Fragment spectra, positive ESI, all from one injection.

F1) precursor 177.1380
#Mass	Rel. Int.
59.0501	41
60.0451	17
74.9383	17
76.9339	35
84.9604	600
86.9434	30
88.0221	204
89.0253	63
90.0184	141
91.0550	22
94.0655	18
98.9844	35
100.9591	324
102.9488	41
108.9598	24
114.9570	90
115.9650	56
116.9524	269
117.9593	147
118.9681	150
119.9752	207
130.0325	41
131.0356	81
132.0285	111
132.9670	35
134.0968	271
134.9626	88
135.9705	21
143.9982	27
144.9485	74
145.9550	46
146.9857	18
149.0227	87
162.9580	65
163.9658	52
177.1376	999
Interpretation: Not annotated. RT = 19.0 min CE 30.

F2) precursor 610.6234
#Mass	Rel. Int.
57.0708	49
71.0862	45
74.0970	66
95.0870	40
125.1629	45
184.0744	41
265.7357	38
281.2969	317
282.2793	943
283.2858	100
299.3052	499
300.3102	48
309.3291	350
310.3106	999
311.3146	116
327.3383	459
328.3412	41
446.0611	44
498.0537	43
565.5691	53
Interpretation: Ion formula C38H80N3O2+; adduct and structure open. Another ion of the same compound would help confirm this. Estimated probability 0.93. RT = 18.5 min CE 30.
Peak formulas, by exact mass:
m/z 565.5691 C36H73N2O2+ (C2H7N lost)
m/z 327.3383 C20H43N2O+
m/z 310.3106 C20H40NO+
m/z 282.2793 C18H36NO+
m/z 281.2969 C18H37N2+
m/z 74.0970 C4H12N+
m/z 71.0862 C5H11+
m/z 57.0708 C4H9+

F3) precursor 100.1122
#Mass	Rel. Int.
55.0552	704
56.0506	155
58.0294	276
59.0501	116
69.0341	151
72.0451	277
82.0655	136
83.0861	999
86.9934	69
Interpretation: Likely formula C6H13N ([M+H]+, ion C6H14N+). Estimated probability 0.95. RT = 19.0 min CE 30.
Chance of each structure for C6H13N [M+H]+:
Cyclohexylamine, NC1CCCCC1: 0.43
other: 0.57
Peak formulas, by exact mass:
m/z 83.0861 C6H11+ (NH3 lost)
m/z 56.0506 C3H6N+ (C3H8 lost)
m/z 55.0552 C4H7+ (C2H7N lost)

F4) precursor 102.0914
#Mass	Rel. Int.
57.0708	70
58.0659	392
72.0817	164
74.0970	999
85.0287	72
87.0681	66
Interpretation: Ion formula C5H12NO+; adduct and structure open. Estimated probability 0.94. RT = 18.9 min CE 30.
Peak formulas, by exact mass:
m/z 74.0970 C4H12N+ (CO lost)
m/z 72.0817 C4H10N+ (CH2O lost)
m/z 58.0659 C3H8N+ (C2H4O lost)
m/z 57.0708 C4H9+ (CH3NO lost)

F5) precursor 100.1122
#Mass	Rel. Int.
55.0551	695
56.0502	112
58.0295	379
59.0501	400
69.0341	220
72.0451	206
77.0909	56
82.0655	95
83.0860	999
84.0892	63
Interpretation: Likely formula C6H13N ([M+H]+, ion C6H14N+). Estimated probability 0.94. RT = 18.8 min CE 30.
Chance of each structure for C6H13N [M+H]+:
Cyclohexylamine, NC1CCCCC1: 0.21
other: 0.79
Peak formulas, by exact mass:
m/z 83.0860 C6H11+ (NH3 lost)
m/z 56.0502 C3H6N+ (C3H8 lost)
m/z 55.0551 C4H7+ (C2H7N lost)

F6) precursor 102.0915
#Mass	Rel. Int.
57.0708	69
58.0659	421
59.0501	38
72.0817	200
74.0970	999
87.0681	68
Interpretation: Ion formula C5H12NO+; adduct and structure open. Estimated probability 0.94. RT = 18.7 min CE 30.
Peak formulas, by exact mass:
m/z 74.0970 C4H12N+ (CO lost)
m/z 72.0817 C4H10N+ (CH2O lost)
m/z 58.0659 C3H8N+ (C2H4O lost)
m/z 57.0708 C4H9+ (CH3NO lost)

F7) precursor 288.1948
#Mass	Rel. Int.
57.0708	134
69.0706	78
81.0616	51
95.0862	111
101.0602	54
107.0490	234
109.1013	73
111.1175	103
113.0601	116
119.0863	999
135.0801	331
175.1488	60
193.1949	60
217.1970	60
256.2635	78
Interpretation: Likely formula C18H22O2 ([M+NH4]+, ion C18H26NO2+). Estimated probability 0.95. RT = 18.4 min CE 30.
Chance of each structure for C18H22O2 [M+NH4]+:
Dicumyl peroxide, CC(C)(OOC(C)(C)c1ccccc1)c1ccccc1: 0.12
other: 0.88
Peak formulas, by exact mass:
m/z 175.1488 C13H19+
m/z 135.0801 C9H11O+
m/z 119.0863 C9H11+
m/z 113.0601 C6H9O2+
m/z 111.1175 C8H15+
m/z 109.1013 C8H13+
m/z 107.0490 C7H7O+
m/z 101.0602 C5H9O2+
m/z 95.0862 C7H11+
m/z 69.0706 C5H9+
m/z 57.0708 C4H9+

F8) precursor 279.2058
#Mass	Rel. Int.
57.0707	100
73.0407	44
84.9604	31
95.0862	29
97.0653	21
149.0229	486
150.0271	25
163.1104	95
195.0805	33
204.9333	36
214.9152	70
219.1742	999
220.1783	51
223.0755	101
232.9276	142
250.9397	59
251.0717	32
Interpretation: Likely formula C16H26N2O2 ([M+H]+, ion C16H27N2O2+). Class: Benzene and substituted derivatives. Estimated probability 0.95. RT = 18.4 min CE 30.
Chance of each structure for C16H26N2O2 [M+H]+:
(3,5-ditert-butyl-4-hydroxyphenyl)methylurea, CC(C)(C)c1cc(CNC(N)=O)cc(C(C)(C)C)c1O: 0.26
CN(Cc1cc(C(C)(C)C)c(O)c(C(C)(C)C)c1)N=O (in silico): 0.12
other: 0.62
Peak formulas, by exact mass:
m/z 219.1742 C15H23O+ (CH4N2O lost)
m/z 73.0407 C2H5N2O+
m/z 57.0707 C4H9+

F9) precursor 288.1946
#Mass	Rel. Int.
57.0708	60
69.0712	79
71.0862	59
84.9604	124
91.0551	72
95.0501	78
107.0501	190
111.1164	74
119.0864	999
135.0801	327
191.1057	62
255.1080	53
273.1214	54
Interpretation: Likely formula C18H22O2 ([M+NH4]+, ion C18H26NO2+). Class: Benzene and substituted derivatives. Estimated probability 0.95. RT = 18.8 min CE 30.
Chance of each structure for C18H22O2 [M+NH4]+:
Dicumyl peroxide, CC(C)(OOC(C)(C)c1ccccc1)c1ccccc1: 0.10
other: 0.90
Peak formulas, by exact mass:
m/z 135.0801 C9H11O+
m/z 119.0864 C9H11+
m/z 111.1164 C8H15+
m/z 107.0501 C7H7O+
m/z 95.0501 C6H7O+
m/z 91.0551 C7H7+
m/z 71.0862 C5H11+
m/z 57.0708 C4H9+

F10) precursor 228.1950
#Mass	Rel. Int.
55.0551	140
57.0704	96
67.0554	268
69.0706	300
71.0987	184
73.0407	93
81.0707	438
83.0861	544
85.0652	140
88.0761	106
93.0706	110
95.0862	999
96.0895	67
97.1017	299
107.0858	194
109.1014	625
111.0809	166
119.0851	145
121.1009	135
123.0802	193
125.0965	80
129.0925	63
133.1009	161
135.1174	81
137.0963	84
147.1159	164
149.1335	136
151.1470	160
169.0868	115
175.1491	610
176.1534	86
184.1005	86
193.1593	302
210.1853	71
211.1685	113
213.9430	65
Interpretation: Ion formula C13H26NO2+; adduct and structure open. Class: Fatty Acyls. Estimated probability 1.00. RT = 18.7 min CE 30.
Peak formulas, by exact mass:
m/z 210.1853 C13H24NO+ (H2O lost)
m/z 193.1593 C13H21O+ (H2O + NH3 lost)
m/z 175.1491 C13H19+ (2 H2O + NH3 lost)
m/z 149.1335 C11H17+ (C2H9NO2 lost)
m/z 135.1174 C10H15+ (C3H11NO2 lost)
m/z 133.1009 C10H13+ (C3H13NO2 lost)
m/z 125.0965 C8H13O+
m/z 123.0802 C8H11O+
m/z 121.1009 C9H13+
m/z 119.0851 C9H11+
m/z 111.0809 C7H11O+
m/z 109.1014 C8H13+
m/z 107.0858 C8H11+
m/z 97.1017 C7H13+
m/z 95.0862 C7H11+
m/z 93.0706 C7H9+
m/z 88.0761 C4H10NO+
m/z 85.0652 C5H9O+
m/z 83.0861 C6H11+
m/z 81.0707 C6H9+
m/z 69.0706 C5H9+
m/z 67.0554 C5H7+
m/z 57.0704 C4H9+
m/z 55.0551 C4H7+

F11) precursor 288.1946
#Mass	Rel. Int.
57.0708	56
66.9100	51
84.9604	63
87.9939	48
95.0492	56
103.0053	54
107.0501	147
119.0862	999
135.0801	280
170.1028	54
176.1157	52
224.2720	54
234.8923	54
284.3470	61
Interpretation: Likely formula C18H22O2 ([M+NH4]+, ion C18H26NO2+). Class: Benzene and substituted derivatives. Estimated probability 0.94. RT = 19.0 min CE 30.
Chance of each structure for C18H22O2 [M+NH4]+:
Dicumyl peroxide, CC(C)(OOC(C)(C)c1ccccc1)c1ccccc1: 0.10
other: 0.90
Peak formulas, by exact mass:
m/z 135.0801 C9H11O+
m/z 119.0862 C9H11+
m/z 107.0501 C7H7O+
m/z 95.0492 C6H7O+
m/z 57.0708 C4H9+

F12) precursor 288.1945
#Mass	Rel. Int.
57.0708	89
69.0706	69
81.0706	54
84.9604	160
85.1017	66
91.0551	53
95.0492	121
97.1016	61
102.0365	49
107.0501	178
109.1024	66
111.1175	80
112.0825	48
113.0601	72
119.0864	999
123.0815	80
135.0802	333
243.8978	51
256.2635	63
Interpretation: Likely formula C18H22O2 ([M+NH4]+, ion C18H26NO2+). Estimated probability 0.94. RT = 18.6 min CE 30.
Chance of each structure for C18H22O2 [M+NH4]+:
Dicumyl peroxide, CC(C)(OOC(C)(C)c1ccccc1)c1ccccc1: 0.12
other: 0.88
Peak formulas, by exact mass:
m/z 135.0802 C9H11O+
m/z 123.0815 C8H11O+
m/z 119.0864 C9H11+
m/z 113.0601 C6H9O2+
m/z 111.1175 C8H15+
m/z 109.1024 C8H13+
m/z 107.0501 C7H7O+
m/z 97.1016 C7H13+
m/z 95.0492 C6H7O+
m/z 91.0551 C7H7+
m/z 85.1017 C6H13+
m/z 81.0706 C6H9+
m/z 69.0706 C5H9+
m/z 57.0708 C4H9+

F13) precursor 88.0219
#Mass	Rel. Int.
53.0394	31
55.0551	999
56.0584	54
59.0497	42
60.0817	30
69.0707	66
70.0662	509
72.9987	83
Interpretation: Unassigned. RT = 18.6 min CE 30.

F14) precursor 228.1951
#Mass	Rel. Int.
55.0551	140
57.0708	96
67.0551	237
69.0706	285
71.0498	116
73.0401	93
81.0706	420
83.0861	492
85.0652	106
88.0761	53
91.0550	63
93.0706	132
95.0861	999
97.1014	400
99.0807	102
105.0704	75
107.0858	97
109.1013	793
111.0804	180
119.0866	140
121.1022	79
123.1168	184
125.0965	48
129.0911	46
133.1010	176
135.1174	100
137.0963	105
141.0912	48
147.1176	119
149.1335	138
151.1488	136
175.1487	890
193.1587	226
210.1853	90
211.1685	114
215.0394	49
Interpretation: Ion formula C13H26NO2+; adduct and structure open. Class: Fatty Acyls. Estimated probability 1.00. RT = 18.5 min CE 30.
Peak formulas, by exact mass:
m/z 210.1853 C13H24NO+ (H2O lost)
m/z 193.1587 C13H21O+ (H2O + NH3 lost)
m/z 175.1487 C13H19+ (2 H2O + NH3 lost)
m/z 151.1488 C11H19+ (C2H7NO2 lost)
m/z 149.1335 C11H17+ (C2H9NO2 lost)
m/z 147.1176 C11H15+ (C2H11NO2 lost)
m/z 141.0912 C8H13O2+ (C5H13N lost)
m/z 135.1174 C10H15+ (C3H11NO2 lost)
m/z 133.1010 C10H13+ (C3H13NO2 lost)
m/z 129.0911 C7H13O2+ (C6H13N lost)
m/z 125.0965 C8H13O+
m/z 123.1168 C9H15+
m/z 121.1022 C9H13+
m/z 119.0866 C9H11+
m/z 111.0804 C7H11O+
m/z 109.1013 C8H13+
m/z 107.0858 C8H11+
m/z 105.0704 C8H9+
m/z 99.0807 C6H11O+
m/z 97.1014 C7H13+
m/z 95.0861 C7H11+
m/z 93.0706 C7H9+
m/z 91.0550 C7H7+
m/z 88.0761 C4H10NO+
m/z 85.0652 C5H9O+
m/z 83.0861 C6H11+
m/z 81.0706 C6H9+
m/z 71.0498 C4H7O+
m/z 69.0706 C5H9+
m/z 67.0551 C5H7+
m/z 57.0708 C4H9+
m/z 55.0551 C4H7+

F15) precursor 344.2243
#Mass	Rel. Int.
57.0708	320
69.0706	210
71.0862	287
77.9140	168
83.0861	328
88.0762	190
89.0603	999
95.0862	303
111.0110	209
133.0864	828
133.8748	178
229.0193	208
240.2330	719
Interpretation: Ion formula C18H34NO3S+; adduct and structure open. Estimated probability 0.94. RT = 18.5 min CE 30.
Peak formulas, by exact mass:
m/z 240.2330 C15H30NO+
m/z 111.0110 C2H7O3S+
m/z 95.0862 C7H11+
m/z 88.0762 C4H10NO+
m/z 83.0861 C6H11+
m/z 71.0862 C5H11+
m/z 69.0706 C5H9+
m/z 57.0708 C4H9+

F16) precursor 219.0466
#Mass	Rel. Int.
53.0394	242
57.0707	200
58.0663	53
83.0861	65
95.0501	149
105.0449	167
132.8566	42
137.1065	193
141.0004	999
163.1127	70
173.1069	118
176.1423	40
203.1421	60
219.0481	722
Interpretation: Best structure, with high confidence: Diphenylsulfone, O=S(=O)(c1ccccc1)c1ccccc1 (C12H10O2S, [M+H]+). Class: Benzene and substituted derivatives. Estimated probability 0.90. RT = 18.7 min CE 30.
Chance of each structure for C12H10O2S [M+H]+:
Diphenylsulfone, O=S(=O)(c1ccccc1)c1ccccc1: 0.90
other: 0.10
Peak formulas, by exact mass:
m/z 219.0481 C12H11O2S+ precursor
m/z 141.0004 C6H5O2S+ (*S(=O)(=O)c1ccccc1)
m/z 95.0501 C6H7O+
m/z 53.0394 C4H5+

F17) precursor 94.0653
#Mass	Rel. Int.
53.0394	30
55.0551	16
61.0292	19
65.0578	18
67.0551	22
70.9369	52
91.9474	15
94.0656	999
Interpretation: No confident match or formula. RT = 18.8 min CE 30.

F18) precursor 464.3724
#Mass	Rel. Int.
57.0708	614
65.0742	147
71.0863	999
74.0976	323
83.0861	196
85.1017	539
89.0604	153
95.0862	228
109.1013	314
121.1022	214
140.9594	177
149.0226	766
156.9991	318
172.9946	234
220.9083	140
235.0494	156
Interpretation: Ion formula C28H50NO4+; adduct and structure open. Estimated probability 1.00. RT = 18.5 min CE 30.
Peak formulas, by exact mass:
m/z 121.1022 C9H13+
m/z 109.1013 C8H13+
m/z 95.0862 C7H11+
m/z 85.1017 C6H13+
m/z 83.0861 C6H11+
m/z 71.0863 C5H11+
m/z 57.0708 C4H9+

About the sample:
Sample origin: Homo sapiens
Mass spectrometer: Agilent 6545 QTOF
Genotype: KDM2B knockdown (shKDM2B)
Extract: 80% methanol
Material: breast cancer cells
Strain: MDA-MB-231
Sample: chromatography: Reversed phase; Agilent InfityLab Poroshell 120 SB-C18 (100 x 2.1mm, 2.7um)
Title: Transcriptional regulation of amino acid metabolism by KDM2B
